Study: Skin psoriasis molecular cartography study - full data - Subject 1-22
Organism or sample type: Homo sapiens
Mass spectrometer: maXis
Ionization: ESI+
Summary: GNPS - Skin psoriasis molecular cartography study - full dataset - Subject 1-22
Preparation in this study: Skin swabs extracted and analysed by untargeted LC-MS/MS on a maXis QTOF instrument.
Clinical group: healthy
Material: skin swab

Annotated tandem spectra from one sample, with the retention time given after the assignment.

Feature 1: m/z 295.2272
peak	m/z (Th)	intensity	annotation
1	81.0728	7
2	91.0532	16	C7H7+
3	93.0685	18
4	99.0789	12
5	107.0495	8	C7H7O+ (loss of C11H24O2)
6	119.0838	8
7	121.0999	16	C9H13+ (loss of C9H18O3)
8	132.0919	7
9	161.1368	8
10	175.1460	9
11	177.1659	6
12	179.1422	67	C12H19O+ (loss of C6H12O2)
13	180.1426	19
14	181.1219	7	C11H17O2+ (loss of C7H14O)
15	189.1215	6
16	235.1682	11	C15H23O2+ (loss of C3H8O)
17	236.1773	7
18	249.2143	6
19	251.0673	7
20	277.2164	100	C18H29O2+ (loss of H2O)
21	278.2147	10
22	295.2288	10	C18H31O3+ (precursor)
Identity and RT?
C18H31O3+; most likely C18H30O3 as [M+H]+. No structure assigned. Confidence 0.90. tR 6.1 min.

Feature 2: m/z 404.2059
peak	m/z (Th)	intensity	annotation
1	93.0710	13	C7H9+
2	105.0696	100	C8H9+
3	106.0741	11
4	121.0650	33	C8H9O+
5	129.0517	5
6	147.0643	7	C6H11O4+
7	267.1236	23	C14H19O5+ (loss of C8H11NO)
8	268.1222	12
9	387.1790	40	C22H27O6+ (loss of NH3)
10	388.1795	14
11	389.1921	8
What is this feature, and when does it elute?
C22H30NO6+; most likely C22H26O6 as [M+NH4]+. No structure assigned. Confidence 0.94. tR 4.8 min.
Candidates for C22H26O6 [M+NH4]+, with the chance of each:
  Cc1ccc(C2OC3COC(c4ccc(C)cc4)OC3C(C(O)CO)O2)cc1, p=0.47
  Cc1cccc(C2OC3COC(c4cccc(C)c4)OC3C(C(O)CO)O2)c1, p=0.06
  Cc1ccccc1C1OC2COC(c3ccccc3C)OC2C(C(O)CO)O1, p=0.05
  Cc1ccc(C2OCC(C3OC(c4ccc(C)cc4)OC3C(O)CO)O2)cc1, p=0.04
  other, p=0.38

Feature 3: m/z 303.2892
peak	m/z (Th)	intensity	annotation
1	89.0594	31
2	99.1157	34	C7H15+
3	107.0693	100	C4H11O3+ (loss of C14H28)
What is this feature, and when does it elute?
Ion formula C18H39O3+; adduct and structure open. Confidence 0.98. tR 7.3 min.
Candidates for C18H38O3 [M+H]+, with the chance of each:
  5-butoxyperoxy-5-butyldecane, CCCCCC(CCCC)(CCCC)OOOCCCC, p=0.08
  2-(2-tetradecan-7-yloxyethoxy)ethanol, CCCCCCCC(CCCCCC)OCCOCCO, p=0.05
  other, p=0.87

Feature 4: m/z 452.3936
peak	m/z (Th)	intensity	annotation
1	89.0610	7
2	91.0735	4
3	133.0853	19
4	135.0960	4
5	141.1611	4
6	171.0871	5
7	239.1481	15	C10H23O6+
8	240.1498	6
9	285.2892	7
10	435.3668	100	C24H51O6+ (loss of NH3)
11	436.3714	35
12	437.3732	10
13	452.3900	20	C24H54NO6+ (precursor)
Annotation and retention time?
C24H54NO6+; most likely C24H50O6 as [M+NH4]+. No structure assigned. Likely class: Organooxygen compounds. Confidence 0.95. tR 7.3 min.
Candidates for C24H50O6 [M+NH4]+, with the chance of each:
  CCCCCCCCCCCCCCOCCOCCOCCOCCOCCO, p=0.52
  other, p=0.48

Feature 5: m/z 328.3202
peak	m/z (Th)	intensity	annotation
1	280.3019	4
2	310.3093	100	C20H40NO+ (loss of H2O)
3	311.3126	25
4	312.3174	5
5	328.3180	14	C20H42NO2+ (precursor)
Identity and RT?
Ion formula C20H42NO2+; adduct and structure open. Confidence 0.96. tR 6.0 min.
Candidates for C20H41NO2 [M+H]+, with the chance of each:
  N,N-Dimethylsphingosine, CCCCCCCCCCCCCC=CC(O)C(CO)N(C)C, p=0.17
  NAE 18:0, CCCCCCCCCCCCCCCCCC(=O)NCCO, p=0.04
  other, p=0.79

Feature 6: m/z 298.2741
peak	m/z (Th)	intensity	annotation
1	93.0720	12
2	95.0863	8	C7H11+
3	97.0649	12	C6H9O+
4	103.0755	18	C5H11O2+ (loss of C13H25N)
5	165.0904	11
6	173.1516	9
7	219.2070	12
8	237.2192	7
9	239.2355	54	C16H31O+ (loss of C2H5NO)
10	240.2442	21
11	257.2455	100	C16H33O2+ (loss of C2H3N)
12	258.2499	38
13	275.2556	7
14	283.1471	11
Identity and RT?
Ion formula C18H36NO2+; adduct and structure open. Confidence 0.95. tR 7.5 min.

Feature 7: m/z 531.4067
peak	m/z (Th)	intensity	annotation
1	98.1068	10
2	104.9995	43	C3H5O2S+
3	106.0016	10
4	106.9947	5
5	111.1176	14	C8H15+
6	117.0228	4
7	117.0869	3
8	123.0106	21	C3H7O3S+
9	127.1545	4
10	169.2009	3
11	170.1952	4
12	195.0351	4
13	195.1021	3
14	211.1704	3
15	215.1080	4
16	273.1845	33	C18H25O2+
17	274.1889	4
18	291.1988	24	C15H31O3S+
19	329.2079	3
20	345.2094	30	C18H33O4S+ (loss of C12H26O)
21	346.2136	11
22	531.4073	100	C30H59O5S+ (precursor)
Annotation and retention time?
C30H58O5S, [M+H]+: C(=O)(CCSCCC(=O)OCCCCCCC(O)CCCCC)OCCCCCCCCCCCC or an isomer (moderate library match). Chain, branch and double-bond positions are not determined. Class: Carboxylic acids and derivatives. tR 8.9 min.
